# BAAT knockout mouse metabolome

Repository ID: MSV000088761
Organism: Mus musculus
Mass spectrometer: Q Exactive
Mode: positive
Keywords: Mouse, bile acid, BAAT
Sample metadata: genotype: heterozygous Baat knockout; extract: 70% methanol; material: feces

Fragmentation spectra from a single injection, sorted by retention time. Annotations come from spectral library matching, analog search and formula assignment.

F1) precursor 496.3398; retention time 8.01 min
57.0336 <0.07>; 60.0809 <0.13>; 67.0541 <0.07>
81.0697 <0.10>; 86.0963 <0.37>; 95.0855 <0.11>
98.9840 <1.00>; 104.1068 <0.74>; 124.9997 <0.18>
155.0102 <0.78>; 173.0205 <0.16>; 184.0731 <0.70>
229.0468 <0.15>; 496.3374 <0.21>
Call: Level 3: LPC 16:0 | C24H50NO7P | [M+H]+.
Fragment ions: 496.3374 = C24H51NO7P+ precursor | 229.0468 = C6H14O7P+ | 184.0731 = C5H15NO4P+ | 173.0205 = C3H10O6P+ | 155.0102 = C3H8O5P+ | 124.9997 = C2H6O4P+ | 104.1068 = C5H14NO+ | 98.9840 = H4O4P+ | 95.0855 = C7H11+ | 86.0963 = C5H12N+ | 81.0697 = C6H9+ | 67.0541 = C5H7+ | 60.0809 = C3H10N+ | 57.0336 = C3H5O+

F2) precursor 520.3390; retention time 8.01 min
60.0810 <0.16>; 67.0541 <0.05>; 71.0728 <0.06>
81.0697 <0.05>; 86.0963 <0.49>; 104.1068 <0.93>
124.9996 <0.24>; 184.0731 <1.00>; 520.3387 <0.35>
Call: Fragments are those of a lysophosphatidylcholine. Mass fits LPC 18:2, C26H50NO7P, as [M+H]+.
Fragment ions: 520.3387 = C26H51NO7P+ precursor | 184.0731 = C5H15NO4P+ | 124.9996 = C2H6O4P+ | 104.1068 = C5H14NO+ | 86.0963 = C5H12N+ | 81.0697 = C6H9+ | 67.0541 = C5H7+ | 60.0810 = C3H10N+

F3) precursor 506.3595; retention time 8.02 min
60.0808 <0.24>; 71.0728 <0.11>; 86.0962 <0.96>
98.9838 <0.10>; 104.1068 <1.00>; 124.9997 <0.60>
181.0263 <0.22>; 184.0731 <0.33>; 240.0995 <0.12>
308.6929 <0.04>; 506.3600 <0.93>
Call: C26H53NO6P+; most likely C26H52NO6P as [M+H]+. No structure assigned. Class: Glycerophospholipids. Confidence 0.94.
Fragment ions: 506.3600 = C26H53NO6P+ precursor | 240.0995 = C8H19NO5P+ | 184.0731 = C5H15NO4P+ | 181.0263 = C5H10O5P+ | 124.9997 = C2H6O4P+ | 104.1068 = C5H14NO+ | 98.9838 = H4O4P+ | 86.0962 = C5H12N+ | 60.0808 = C3H10N+

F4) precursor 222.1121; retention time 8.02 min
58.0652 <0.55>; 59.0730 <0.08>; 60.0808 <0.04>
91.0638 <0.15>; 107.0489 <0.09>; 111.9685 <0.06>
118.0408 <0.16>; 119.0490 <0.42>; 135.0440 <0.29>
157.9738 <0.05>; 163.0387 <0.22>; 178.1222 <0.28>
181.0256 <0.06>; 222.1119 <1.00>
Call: The ion is C12H16NO3+. Confidence 1.00.
Fragment ions: 222.1119 = C12H16NO3+ precursor | 178.1222 = C11H16NO+ | 163.0387 = C9H7O3+ | 135.0440 = C8H7O2+ | 119.0490 = C8H7O+ | 118.0408 = C8H6O+• | 107.0489 = C7H7O+ | 60.0808 = C3H10N+ | 58.0652 = C3H8N+

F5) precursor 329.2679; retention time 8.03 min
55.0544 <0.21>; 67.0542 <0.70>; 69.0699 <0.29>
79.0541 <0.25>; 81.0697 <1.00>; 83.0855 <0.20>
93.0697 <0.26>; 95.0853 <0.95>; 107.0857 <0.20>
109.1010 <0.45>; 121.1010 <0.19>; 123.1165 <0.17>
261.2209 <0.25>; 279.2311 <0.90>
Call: C19H37O4+; most likely C19H36O4 as [M+H]+. No structure assigned. Confidence 0.87.
Fragment ions: 279.2311 = C18H31O2+ | 261.2209 = C18H29O+ | 123.1165 = C9H15+ | 121.1010 = C9H13+ | 109.1010 = C8H13+ | 107.0857 = C8H11+ | 95.0853 = C7H11+ | 93.0697 = C7H9+ | 83.0855 = C6H11+ | 81.0697 = C6H9+ | 79.0541 = C6H7+ | 69.0699 = C5H9+ | 67.0542 = C5H7+ | 55.0544 = C4H7+

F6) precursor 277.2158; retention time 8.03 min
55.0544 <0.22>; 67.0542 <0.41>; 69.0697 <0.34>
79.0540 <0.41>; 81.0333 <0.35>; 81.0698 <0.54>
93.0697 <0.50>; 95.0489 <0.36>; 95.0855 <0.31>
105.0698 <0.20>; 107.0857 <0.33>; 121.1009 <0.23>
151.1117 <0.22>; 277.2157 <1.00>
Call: The ion is C18H29O2+. Confidence 1.00.
Fragment ions: 277.2157 = C18H29O2+ precursor | 151.1117 = C10H15O+ | 121.1009 = C9H13+ | 107.0857 = C8H11+ | 105.0698 = C8H9+ | 95.0855 = C7H11+ | 95.0489 = C6H7O+ | 93.0697 = C7H9+ | 81.0698 = C6H9+ | 81.0333 = C5H5O+ | 79.0540 = C6H7+ | 69.0697 = C5H9+ | 67.0542 = C5H7+ | 55.0544 = C4H7+

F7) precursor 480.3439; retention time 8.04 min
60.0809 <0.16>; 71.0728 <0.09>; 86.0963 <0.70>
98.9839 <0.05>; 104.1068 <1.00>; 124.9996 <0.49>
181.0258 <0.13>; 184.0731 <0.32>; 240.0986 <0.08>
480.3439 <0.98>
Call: The ion is C24H51NO6P+. Class: Glycerophospholipids. Confidence 1.00.
Fragment ions: 480.3439 = C24H51NO6P+ precursor | 240.0986 = C8H19NO5P+ | 184.0731 = C5H15NO4P+ | 181.0258 = C5H10O5P+ | 124.9996 = C2H6O4P+ | 104.1068 = C5H14NO+ | 98.9839 = H4O4P+ | 86.0963 = C5H12N+ | 60.0809 = C3H10N+

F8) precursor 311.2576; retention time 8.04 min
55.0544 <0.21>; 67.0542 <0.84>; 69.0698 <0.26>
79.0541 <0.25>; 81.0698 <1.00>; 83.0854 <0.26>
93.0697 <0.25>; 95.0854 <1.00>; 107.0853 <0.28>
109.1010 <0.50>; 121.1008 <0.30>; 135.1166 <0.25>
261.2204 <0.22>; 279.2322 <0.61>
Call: The ion is C19H35O3+. Confidence 1.00.
Fragment ions: 279.2322 = C18H31O2+ | 261.2204 = C18H29O+ | 135.1166 = C10H15+ | 121.1008 = C9H13+ | 109.1010 = C8H13+ | 107.0853 = C8H11+ | 95.0854 = C7H11+ | 93.0697 = C7H9+ | 83.0854 = C6H11+ | 81.0698 = C6H9+ | 79.0541 = C6H7+ | 69.0698 = C5H9+ | 67.0542 = C5H7+ | 55.0544 = C4H7+

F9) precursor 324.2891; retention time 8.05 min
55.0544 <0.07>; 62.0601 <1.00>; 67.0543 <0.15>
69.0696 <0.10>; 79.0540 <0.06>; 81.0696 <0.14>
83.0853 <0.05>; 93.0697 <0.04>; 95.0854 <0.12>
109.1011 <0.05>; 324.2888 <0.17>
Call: [M+H]+ of NAE 18:2, C20H37NO2. Confidence 0.99.
Fragment ions: 324.2888 = C20H38NO2+ precursor | 109.1011 = C8H13+ | 95.0854 = C7H11+ | 93.0697 = C7H9+ | 83.0853 = C6H11+ | 81.0696 = C6H9+ | 79.0540 = C6H7+ | 69.0696 = C5H9+ | 67.0543 = C5H7+ | 62.0601 = C2H8NO+ | 55.0544 = C4H7+

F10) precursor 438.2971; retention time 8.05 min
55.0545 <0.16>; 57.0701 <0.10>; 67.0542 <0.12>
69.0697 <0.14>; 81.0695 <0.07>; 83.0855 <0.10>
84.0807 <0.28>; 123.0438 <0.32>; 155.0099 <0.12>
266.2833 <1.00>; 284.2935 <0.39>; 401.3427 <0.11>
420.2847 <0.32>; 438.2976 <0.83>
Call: Tentative: LPE O-16:1 (C21H44NO6P, [M+H]+). The chain is known only by its carbons and double bonds. Class: ether lysophosphatidylethanolamine.
Fragment ions: 438.2976 = C21H45NO6P+ precursor | 284.2935 = C18H38NO+ | 266.2833 = C18H36N+ | 155.0099 = C3H8O5P+ | 84.0807 = C5H10N+ | 83.0855 = C6H11+ | 81.0695 = C6H9+

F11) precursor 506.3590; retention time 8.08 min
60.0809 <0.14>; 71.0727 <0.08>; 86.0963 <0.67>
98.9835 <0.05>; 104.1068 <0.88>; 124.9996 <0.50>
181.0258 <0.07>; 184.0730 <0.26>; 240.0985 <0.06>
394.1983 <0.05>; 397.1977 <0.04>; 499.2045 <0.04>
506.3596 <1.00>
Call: C26H53NO6P+; most likely C26H52NO6P as [M+H]+. No structure assigned. Class: Glycerophospholipids. Confidence 0.94.
Fragment ions: 506.3596 = C26H53NO6P+ precursor | 240.0985 = C8H19NO5P+ | 184.0730 = C5H15NO4P+ | 181.0258 = C5H10O5P+ | 124.9996 = C2H6O4P+ | 104.1068 = C5H14NO+ | 98.9835 = H4O4P+ | 86.0963 = C5H12N+ | 60.0809 = C3H10N+

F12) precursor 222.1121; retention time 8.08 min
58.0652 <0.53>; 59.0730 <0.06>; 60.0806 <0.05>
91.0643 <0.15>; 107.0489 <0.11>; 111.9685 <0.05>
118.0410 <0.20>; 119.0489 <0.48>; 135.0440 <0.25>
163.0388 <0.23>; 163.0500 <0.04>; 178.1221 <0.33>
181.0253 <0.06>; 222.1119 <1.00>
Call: The ion is C12H16NO3+. Confidence 1.00.
Fragment ions: 222.1119 = C12H16NO3+ precursor | 178.1221 = C11H16NO+ | 163.0388 = C9H7O3+ | 135.0440 = C8H7O2+ | 119.0489 = C8H7O+ | 118.0410 = C8H6O+• | 107.0489 = C7H7O+ | 60.0806 = C3H10N+ | 58.0652 = C3H8N+

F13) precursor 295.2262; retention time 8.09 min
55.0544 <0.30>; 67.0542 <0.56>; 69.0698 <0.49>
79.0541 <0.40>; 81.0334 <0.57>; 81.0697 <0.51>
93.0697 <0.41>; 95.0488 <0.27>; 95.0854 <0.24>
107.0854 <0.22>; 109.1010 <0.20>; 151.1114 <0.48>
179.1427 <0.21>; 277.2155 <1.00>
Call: The ion is C18H31O3+. Confidence 1.00.
Fragment ions: 277.2155 = C18H29O2+ | 179.1427 = C12H19O+ | 151.1114 = C10H15O+ | 109.1010 = C8H13+ | 107.0854 = C8H11+ | 95.0854 = C7H11+ | 95.0488 = C6H7O+ | 93.0697 = C7H9+ | 81.0697 = C6H9+ | 81.0334 = C5H5O+ | 79.0541 = C6H7+ | 69.0698 = C5H9+ | 67.0542 = C5H7+ | 55.0544 = C4H7+

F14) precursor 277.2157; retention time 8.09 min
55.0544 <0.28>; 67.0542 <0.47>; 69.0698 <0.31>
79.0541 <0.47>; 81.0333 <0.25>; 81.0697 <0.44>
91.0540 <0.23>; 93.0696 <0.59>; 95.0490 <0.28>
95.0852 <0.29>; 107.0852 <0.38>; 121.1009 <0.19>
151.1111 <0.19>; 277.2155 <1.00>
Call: The ion is C18H29O2+. Confidence 1.00.
Fragment ions: 277.2155 = C18H29O2+ precursor | 151.1111 = C10H15O+ | 121.1009 = C9H13+ | 107.0852 = C8H11+ | 95.0852 = C7H11+ | 95.0490 = C6H7O+ | 93.0696 = C7H9+ | 91.0540 = C7H7+ | 81.0697 = C6H9+ | 81.0333 = C5H5O+ | 79.0541 = C6H7+ | 69.0698 = C5H9+ | 67.0542 = C5H7+ | 55.0544 = C4H7+

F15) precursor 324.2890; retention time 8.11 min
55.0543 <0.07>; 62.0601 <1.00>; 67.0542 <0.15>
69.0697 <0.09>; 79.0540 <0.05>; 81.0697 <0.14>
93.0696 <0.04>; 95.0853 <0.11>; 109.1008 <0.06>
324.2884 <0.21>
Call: [M+H]+ of NAE 18:2, C20H37NO2. Confidence 0.99.
Fragment ions: 324.2884 = C20H38NO2+ precursor | 109.1008 = C8H13+ | 95.0853 = C7H11+ | 93.0696 = C7H9+ | 81.0697 = C6H9+ | 79.0540 = C6H7+ | 69.0697 = C5H9+ | 67.0542 = C5H7+ | 62.0601 = C2H8NO+ | 55.0543 = C4H7+

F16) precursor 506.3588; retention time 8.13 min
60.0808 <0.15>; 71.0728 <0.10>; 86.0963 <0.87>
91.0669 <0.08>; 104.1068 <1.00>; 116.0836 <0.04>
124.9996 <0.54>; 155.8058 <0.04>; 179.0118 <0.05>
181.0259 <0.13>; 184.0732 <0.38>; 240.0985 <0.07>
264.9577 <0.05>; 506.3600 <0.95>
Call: C26H53NO6P+; most likely C26H52NO6P as [M+H]+. No structure assigned. Class: Glycerophospholipids. Confidence 0.93.
Fragment ions: 506.3600 = C26H53NO6P+ precursor | 240.0985 = C8H19NO5P+ | 184.0732 = C5H15NO4P+ | 181.0259 = C5H10O5P+ | 124.9996 = C2H6O4P+ | 104.1068 = C5H14NO+ | 86.0963 = C5H12N+ | 60.0808 = C3H10N+

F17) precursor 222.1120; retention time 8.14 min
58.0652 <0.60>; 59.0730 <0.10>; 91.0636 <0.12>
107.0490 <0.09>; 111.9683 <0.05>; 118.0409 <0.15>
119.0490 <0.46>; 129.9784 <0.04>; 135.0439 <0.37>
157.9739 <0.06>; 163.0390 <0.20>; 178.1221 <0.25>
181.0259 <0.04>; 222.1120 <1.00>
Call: The ion is C12H16NO3+. Confidence 1.00.
Fragment ions: 222.1120 = C12H16NO3+ precursor | 178.1221 = C11H16NO+ | 163.0390 = C9H7O3+ | 135.0439 = C8H7O2+ | 119.0490 = C8H7O+ | 118.0409 = C8H6O+• | 107.0490 = C7H7O+ | 58.0652 = C3H8N+

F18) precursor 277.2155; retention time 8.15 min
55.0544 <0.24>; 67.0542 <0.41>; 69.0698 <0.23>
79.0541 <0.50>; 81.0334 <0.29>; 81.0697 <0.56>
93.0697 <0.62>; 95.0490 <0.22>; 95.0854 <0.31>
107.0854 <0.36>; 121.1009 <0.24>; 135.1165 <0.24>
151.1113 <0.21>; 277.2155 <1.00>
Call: The ion is C18H29O2+. Confidence 1.00.
Fragment ions: 277.2155 = C18H29O2+ precursor | 151.1113 = C10H15O+ | 135.1165 = C10H15+ | 121.1009 = C9H13+ | 107.0854 = C8H11+ | 95.0854 = C7H11+ | 95.0490 = C6H7O+ | 93.0697 = C7H9+ | 81.0697 = C6H9+ | 81.0334 = C5H5O+ | 79.0541 = C6H7+ | 69.0698 = C5H9+ | 67.0542 = C5H7+ | 55.0544 = C4H7+

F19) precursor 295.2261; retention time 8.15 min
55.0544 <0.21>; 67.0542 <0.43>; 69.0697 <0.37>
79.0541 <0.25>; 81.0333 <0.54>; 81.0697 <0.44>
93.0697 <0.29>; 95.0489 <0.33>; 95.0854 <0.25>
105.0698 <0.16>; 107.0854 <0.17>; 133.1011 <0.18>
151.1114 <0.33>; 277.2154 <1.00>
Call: The ion is C18H31O3+. Confidence 1.00.
Fragment ions: 277.2154 = C18H29O2+ | 151.1114 = C10H15O+ | 133.1011 = C10H13+ | 107.0854 = C8H11+ | 105.0698 = C8H9+ | 95.0854 = C7H11+ | 95.0489 = C6H7O+ | 93.0697 = C7H9+ | 81.0697 = C6H9+ | 81.0333 = C5H5O+ | 79.0541 = C6H7+ | 69.0697 = C5H9+ | 67.0542 = C5H7+ | 55.0544 = C4H7+

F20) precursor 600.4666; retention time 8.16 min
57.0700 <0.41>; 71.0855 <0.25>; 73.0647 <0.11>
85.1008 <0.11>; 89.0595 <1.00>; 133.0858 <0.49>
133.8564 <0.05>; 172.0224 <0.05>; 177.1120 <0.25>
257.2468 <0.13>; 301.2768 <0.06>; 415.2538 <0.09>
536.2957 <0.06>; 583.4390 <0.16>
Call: [M+NH4]+, C30H62O10, C(COCCOCCOCCOCCCCCCCCCCCC)OCCOCCOCCOCCOCCO, Polidocanol [level 2] The spectrum does not place double bonds or branches. Class: Organic oxygen compounds / Organooxygen compounds.
Fragment ions: 583.4390 = C30H63O10+ | 257.2468 = C16H33O2+ | 177.1120 = C8H17O4+ | 133.0858 = C6H13O3+ | 89.0595 = C4H9O2+ | 85.1008 = C6H13+ | 73.0647 = C4H9O+ | 71.0855 = C5H11+ | 57.0700 = C4H9+

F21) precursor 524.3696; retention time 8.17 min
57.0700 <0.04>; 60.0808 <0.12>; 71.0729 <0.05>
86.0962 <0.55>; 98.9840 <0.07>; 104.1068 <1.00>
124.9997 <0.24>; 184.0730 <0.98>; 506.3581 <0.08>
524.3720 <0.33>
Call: Level 3: LPC 18:0 | C26H54NO7P | [M+H]+.
Fragment ions: 524.3720 = C26H55NO7P+ precursor | 506.3581 = C26H53NO6P+ | 184.0730 = C5H15NO4P+ | 124.9997 = C2H6O4P+ | 104.1068 = C5H14NO+ | 98.9840 = H4O4P+ | 86.0962 = C5H12N+ | 60.0808 = C3H10N+ | 57.0700 = C4H9+

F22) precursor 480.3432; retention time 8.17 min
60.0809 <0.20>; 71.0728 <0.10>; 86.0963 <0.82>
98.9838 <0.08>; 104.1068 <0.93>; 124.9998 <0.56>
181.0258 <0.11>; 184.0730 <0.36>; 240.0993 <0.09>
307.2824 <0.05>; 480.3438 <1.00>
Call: The ion is C24H51NO6P+. Class: Glycerophospholipids. Confidence 1.00.
Fragment ions: 480.3438 = C24H51NO6P+ precursor | 240.0993 = C8H19NO5P+ | 184.0730 = C5H15NO4P+ | 181.0258 = C5H10O5P+ | 124.9998 = C2H6O4P+ | 104.1068 = C5H14NO+ | 98.9838 = H4O4P+ | 86.0963 = C5H12N+ | 60.0809 = C3H10N+

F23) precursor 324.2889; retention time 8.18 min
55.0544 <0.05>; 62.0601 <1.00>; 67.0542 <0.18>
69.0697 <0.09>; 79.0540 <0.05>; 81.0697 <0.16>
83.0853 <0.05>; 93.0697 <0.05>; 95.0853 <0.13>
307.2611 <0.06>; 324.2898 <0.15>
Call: [M+H]+ of NAE 18:2, C20H37NO2. Confidence 0.98.
Fragment ions: 324.2898 = C20H38NO2+ precursor | 95.0853 = C7H11+ | 93.0697 = C7H9+ | 83.0853 = C6H11+ | 81.0697 = C6H9+ | 79.0540 = C6H7+ | 69.0697 = C5H9+ | 67.0542 = C5H7+ | 62.0601 = C2H8NO+ | 55.0544 = C4H7+

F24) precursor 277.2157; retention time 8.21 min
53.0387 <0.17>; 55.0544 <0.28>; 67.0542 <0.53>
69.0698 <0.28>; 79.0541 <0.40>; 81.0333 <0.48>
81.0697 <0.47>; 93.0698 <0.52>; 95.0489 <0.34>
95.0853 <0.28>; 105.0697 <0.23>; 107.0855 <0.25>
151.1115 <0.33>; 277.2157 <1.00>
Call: The ion is C18H29O2+. Confidence 1.00.
Fragment ions: 277.2157 = C18H29O2+ precursor | 151.1115 = C10H15O+ | 107.0855 = C8H11+ | 105.0697 = C8H9+ | 95.0853 = C7H11+ | 95.0489 = C6H7O+ | 93.0698 = C7H9+ | 81.0697 = C6H9+ | 81.0333 = C5H5O+ | 79.0541 = C6H7+ | 69.0698 = C5H9+ | 67.0542 = C5H7+ | 55.0544 = C4H7+ | 53.0387 = C4H5+

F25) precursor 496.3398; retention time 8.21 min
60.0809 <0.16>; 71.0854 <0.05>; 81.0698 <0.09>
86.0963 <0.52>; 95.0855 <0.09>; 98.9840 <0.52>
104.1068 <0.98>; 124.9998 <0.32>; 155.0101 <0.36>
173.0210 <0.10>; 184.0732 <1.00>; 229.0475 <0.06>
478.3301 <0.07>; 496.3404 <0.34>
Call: [M+H]+ of LPC 16:0, C24H50NO7P (rule-based lipid annotation).
Fragment ions: 496.3404 = C24H51NO7P+ precursor | 478.3301 = C24H49NO6P+ | 229.0475 = C6H14O7P+ | 184.0732 = C5H15NO4P+ | 173.0210 = C3H10O6P+ | 155.0101 = C3H8O5P+ | 124.9998 = C2H6O4P+ | 104.1068 = C5H14NO+ | 98.9840 = H4O4P+ | 95.0855 = C7H11+ | 86.0963 = C5H12N+ | 81.0698 = C6H9+ | 71.0854 = C5H11+ | 60.0809 = C3H10N+

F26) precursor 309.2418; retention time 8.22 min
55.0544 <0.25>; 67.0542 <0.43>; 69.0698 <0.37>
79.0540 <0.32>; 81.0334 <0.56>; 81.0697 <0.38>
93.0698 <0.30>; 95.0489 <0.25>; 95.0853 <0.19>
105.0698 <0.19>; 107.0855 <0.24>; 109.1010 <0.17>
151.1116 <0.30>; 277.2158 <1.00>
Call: The ion is C19H33O3+. Class: Fatty Acyls. Confidence 1.00.
Fragment ions: 277.2158 = C18H29O2+ | 151.1116 = C10H15O+ | 109.1010 = C8H13+ | 107.0855 = C8H11+ | 105.0698 = C8H9+ | 95.0853 = C7H11+ | 95.0489 = C6H7O+ | 93.0698 = C7H9+ | 81.0697 = C6H9+ | 81.0334 = C5H5O+ | 79.0540 = C6H7+ | 69.0698 = C5H9+ | 67.0542 = C5H7+ | 55.0544 = C4H7+

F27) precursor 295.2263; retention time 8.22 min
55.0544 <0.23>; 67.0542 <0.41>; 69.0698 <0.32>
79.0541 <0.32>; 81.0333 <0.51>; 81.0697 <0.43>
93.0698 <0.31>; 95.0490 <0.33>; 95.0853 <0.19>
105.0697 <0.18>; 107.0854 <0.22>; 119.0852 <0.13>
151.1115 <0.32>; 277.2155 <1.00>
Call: The ion is C18H31O3+. Confidence 1.00.
Fragment ions: 277.2155 = C18H29O2+ | 151.1115 = C10H15O+ | 119.0852 = C9H11+ | 107.0854 = C8H11+ | 105.0697 = C8H9+ | 95.0853 = C7H11+ | 95.0490 = C6H7O+ | 93.0698 = C7H9+ | 81.0697 = C6H9+ | 81.0333 = C5H5O+ | 79.0541 = C6H7+ | 69.0698 = C5H9+ | 67.0542 = C5H7+ | 55.0544 = C4H7+

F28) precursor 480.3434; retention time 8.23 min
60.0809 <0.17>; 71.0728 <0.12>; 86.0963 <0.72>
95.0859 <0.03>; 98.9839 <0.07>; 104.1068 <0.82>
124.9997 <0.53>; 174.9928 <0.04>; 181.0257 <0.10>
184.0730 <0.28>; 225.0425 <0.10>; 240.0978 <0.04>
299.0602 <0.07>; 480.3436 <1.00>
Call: The ion is C24H51NO6P+. Class: Glycerophospholipids. Confidence 1.00.
Fragment ions: 480.3436 = C24H51NO6P+ precursor | 184.0730 = C5H15NO4P+ | 181.0257 = C5H10O5P+ | 124.9997 = C2H6O4P+ | 104.1068 = C5H14NO+ | 98.9839 = H4O4P+ | 95.0859 = C7H11+ | 86.0963 = C5H12N+ | 60.0809 = C3H10N+

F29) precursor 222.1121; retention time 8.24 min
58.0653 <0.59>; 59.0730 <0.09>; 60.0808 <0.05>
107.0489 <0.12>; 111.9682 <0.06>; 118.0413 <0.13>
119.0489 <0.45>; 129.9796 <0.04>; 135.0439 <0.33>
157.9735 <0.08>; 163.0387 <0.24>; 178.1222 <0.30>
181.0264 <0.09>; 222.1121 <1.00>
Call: The ion is C12H16NO3+. Confidence 1.00.
Fragment ions: 222.1121 = C12H16NO3+ precursor | 178.1222 = C11H16NO+ | 163.0387 = C9H7O3+ | 135.0439 = C8H7O2+ | 119.0489 = C8H7O+ | 118.0413 = C8H6O+• | 107.0489 = C7H7O+ | 60.0808 = C3H10N+ | 58.0653 = C3H8N+

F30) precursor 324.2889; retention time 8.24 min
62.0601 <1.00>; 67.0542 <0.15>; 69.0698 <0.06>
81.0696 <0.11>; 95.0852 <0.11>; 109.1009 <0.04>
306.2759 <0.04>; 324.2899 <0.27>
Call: [M+H]+ of NAE 18:2, C20H37NO2. Confidence 0.99.
Fragment ions: 324.2899 = C20H38NO2+ precursor | 109.1009 = C8H13+ | 95.0852 = C7H11+ | 81.0696 = C6H9+ | 69.0698 = C5H9+ | 67.0542 = C5H7+ | 62.0601 = C2H8NO+

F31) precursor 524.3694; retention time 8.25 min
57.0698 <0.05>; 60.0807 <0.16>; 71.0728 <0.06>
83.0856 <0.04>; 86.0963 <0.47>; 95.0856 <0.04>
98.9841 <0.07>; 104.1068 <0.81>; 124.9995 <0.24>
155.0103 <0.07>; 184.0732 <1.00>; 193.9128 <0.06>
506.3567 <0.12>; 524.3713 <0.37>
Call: [M+H]+ of LPC 18:0, C26H54NO7P (rule-based lipid annotation).
Fragment ions: 524.3713 = C26H55NO7P+ precursor | 184.0732 = C5H15NO4P+ | 155.0103 = C3H8O5P+ | 124.9995 = C2H6O4P+ | 104.1068 = C5H14NO+ | 98.9841 = H4O4P+ | 95.0856 = C7H11+ | 86.0963 = C5H12N+ | 83.0856 = C6H11+ | 60.0807 = C3H10N+ | 57.0698 = C4H9+

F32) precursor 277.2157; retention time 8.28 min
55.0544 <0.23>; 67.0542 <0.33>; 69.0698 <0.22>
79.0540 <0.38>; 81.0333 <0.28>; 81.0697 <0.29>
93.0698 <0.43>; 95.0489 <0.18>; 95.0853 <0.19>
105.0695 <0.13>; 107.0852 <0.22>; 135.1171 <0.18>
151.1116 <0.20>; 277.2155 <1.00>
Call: The ion is C18H29O2+. Confidence 1.00.
Fragment ions: 277.2155 = C18H29O2+ precursor | 151.1116 = C10H15O+ | 135.1171 = C10H15+ | 107.0852 = C8H11+ | 105.0695 = C8H9+ | 95.0853 = C7H11+ | 95.0489 = C6H7O+ | 93.0698 = C7H9+ | 81.0697 = C6H9+ | 81.0333 = C5H5O+ | 79.0540 = C6H7+ | 69.0698 = C5H9+ | 67.0542 = C5H7+ | 55.0544 = C4H7+

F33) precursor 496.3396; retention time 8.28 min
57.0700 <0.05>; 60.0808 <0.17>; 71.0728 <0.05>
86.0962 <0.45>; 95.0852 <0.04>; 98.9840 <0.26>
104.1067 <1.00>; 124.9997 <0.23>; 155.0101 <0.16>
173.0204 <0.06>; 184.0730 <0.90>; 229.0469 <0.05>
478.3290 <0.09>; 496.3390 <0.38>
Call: lysophosphatidylcholine; LPC 16:0; C24H50NO7P; [M+H]+. Branching and the place of the chain on the backbone are not determined.
Fragment ions: 496.3390 = C24H51NO7P+ precursor | 478.3290 = C24H49NO6P+ | 229.0469 = C6H14O7P+ | 184.0730 = C5H15NO4P+ | 173.0204 = C3H10O6P+ | 155.0101 = C3H8O5P+ | 124.9997 = C2H6O4P+ | 104.1067 = C5H14NO+ | 98.9840 = H4O4P+ | 95.0852 = C7H11+ | 86.0962 = C5H12N+ | 60.0808 = C3H10N+ | 57.0700 = C4H9+
